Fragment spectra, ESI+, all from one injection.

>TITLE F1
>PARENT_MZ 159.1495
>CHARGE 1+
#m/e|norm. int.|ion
86.0568|0.06|
88.0759|0.07|C4H10NO+ (loss of C4H9N)
90.0573|0.06|
106.9971|0.09|
114.9737|0.10|
116.0019|0.06|
116.9709|0.06|
131.9704|0.07|
135.9474|0.07|
141.9584|0.07|
142.1240|0.88|C8H16NO+ (loss of NH3)
143.1219|0.25|
148.0238|0.07|
159.1482|1.00|precursor
//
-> Likely formula C8H18N2O ([M+H]+, ion C8H19N2O+). Estimated probability 0.96. Retention time: 0.5 min.
Chance of each structure for C8H18N2O [M+H]+: putrescine-C4:0, CCCC(=O)NCCCCN (0.10) | N-isobutyrylputrescine, CC(C)C(=O)NCCCCN (0.04) | other (0.86)

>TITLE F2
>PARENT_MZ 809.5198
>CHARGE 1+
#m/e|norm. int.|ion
305.2305|0.07|
323.2357|0.18|
333.2190|0.05|
351.2332|0.51|C24H31O2+
352.2363|0.10|
353.2403|0.05|
369.2442|0.40|C24H33O3+
370.2452|0.07|
371.2534|0.05|
387.2541|0.63|C24H35O4+
388.2550|0.13|
405.2641|1.00|C24H37O5+
406.2682|0.34|
407.2724|0.10|
//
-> Ion formula C48H73O10+; adduct and structure open. Class: Steroids and steroid derivatives. Estimated probability 1.00. Retention time: 4.1 min.

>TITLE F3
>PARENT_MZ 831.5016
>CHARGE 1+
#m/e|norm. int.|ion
387.2541|0.04|C24H35O4+
406.2696|0.06|
427.2478|1.00|
428.2483|0.27|
429.2583|0.04|
831.5008|0.11|precursor
//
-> Ion formula C48H72NaO10+; adduct and structure open. Class: Steroids and steroid derivatives. Estimated probability 0.91. Retention time: 4.1 min.

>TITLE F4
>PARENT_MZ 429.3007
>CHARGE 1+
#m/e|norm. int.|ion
83.0897|0.12|
119.0852|0.31|C9H11+
195.1203|0.09|
223.1512|0.10|
241.1646|0.12|
277.0112|0.09|
285.1848|0.26|C19H25O2+ (loss of C8H16O2)
286.1877|0.16|
383.2879|0.09|
393.2811|0.32|C27H37O2+ (loss of 2 H2O)
411.2926|1.00|C27H39O3+ (loss of H2O)
415.2066|0.09|
423.1808|0.21|
427.2649|0.10|
//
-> Ion formula C27H41O4+; adduct and structure open. Estimated probability 0.97. Retention time: 5.2 min.

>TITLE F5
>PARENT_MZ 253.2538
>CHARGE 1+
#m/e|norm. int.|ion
81.0699|0.14|C6H9+ (loss of C11H24O)
95.0862|0.08|C7H11+ (loss of C10H22O)
97.1006|0.09|C7H13+ (loss of C10H20O)
109.1002|0.06|
111.1174|0.06|C8H15+ (loss of C9H18O)
123.1175|0.23|C9H15+ (loss of C8H18O)
124.1233|0.03|
125.1327|0.04|C9H17+ (loss of C8H16O)
137.1344|0.04|
141.1281|0.52|C9H17O+ (loss of C8H16)
142.1310|0.10|
169.1601|0.05|C11H21O+ (loss of C6H12)
235.2437|0.16|C17H31+ (loss of H2O)
253.2533|1.00|precursor
//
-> Ion formula C17H33O+; adduct and structure open. Estimated probability 1.00. Retention time: 6.6 min.

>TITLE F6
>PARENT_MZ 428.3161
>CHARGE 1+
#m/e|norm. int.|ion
120.0815|0.65|C8H10N+
121.0863|0.18|
123.1171|0.10|C9H15+
131.0330|0.10|
144.0622|0.10|
147.1190|0.09|
166.0876|1.00|C9H12NO2+
167.0853|0.09|C13H11+
237.2260|0.10|
268.1754|0.10|
369.2962|0.10|
384.2969|0.10|
410.3032|0.19|
428.3145|0.45|precursor
//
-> Likely formula C27H41NO3 ([M+H]+, ion C27H42NO3+). Class: Carboxylic acids and derivatives. Estimated probability 0.98. Retention time: 7.3 min.

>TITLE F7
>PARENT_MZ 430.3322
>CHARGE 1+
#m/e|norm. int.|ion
120.0812|0.51|C8H10N+
121.0843|0.05|
166.0875|1.00|C9H12NO2+
167.0903|0.07|
430.3315|0.14|precursor
//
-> Likely formula C27H43NO3 ([M+H]+, ion C27H44NO3+). Estimated probability 0.98. Retention time: 7.7 min.

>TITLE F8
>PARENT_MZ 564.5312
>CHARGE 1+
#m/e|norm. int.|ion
158.1234|0.04|
264.2698|1.00|C18H34N+
265.2702|0.19|
266.2828|0.05|
282.2797|0.24|C18H36NO+
299.1468|0.07|
310.3138|0.10|
516.5150|0.07|C35H66NO+ (loss of CH4O2)
528.5264|0.07|
546.5236|0.50|C36H68NO2+ (loss of H2O)
547.5345|0.26|
548.5353|0.10|
561.3264|0.45|
562.3296|0.29|
//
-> Likely formula C36H69NO3 ([M+H]+, ion C36H70NO3+). Class: Sphingolipids. Estimated probability 0.96. Retention time: 10.0 min.

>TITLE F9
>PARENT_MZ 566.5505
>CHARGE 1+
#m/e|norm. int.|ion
97.1000|0.26|
111.1181|0.07|C8H15+
123.1179|0.12|C9H15+
182.1660|0.08|
245.2316|0.15|
263.2399|0.14|
266.2862|0.09|C18H36N+
282.2791|0.15|C18H36NO+
284.2946|0.35|C18H38NO+
310.3089|0.11|
548.5408|0.43|C36H70NO2+ (loss of H2O)
549.5497|0.33|
563.3840|0.07|
566.5486|1.00|precursor
//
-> Ion formula C36H72NO3+; adduct and structure open. Estimated probability 0.99. Retention time: 10.3 min.

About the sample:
Organism or sample type: Homo sapiens
MS platform: maXis
Study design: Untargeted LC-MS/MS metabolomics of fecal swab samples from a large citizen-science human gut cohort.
Material: feces
Clinical group: unhealthy (not otherwise specified)
Extract: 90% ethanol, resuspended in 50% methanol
Project: AmericanGut3K dataset
Repository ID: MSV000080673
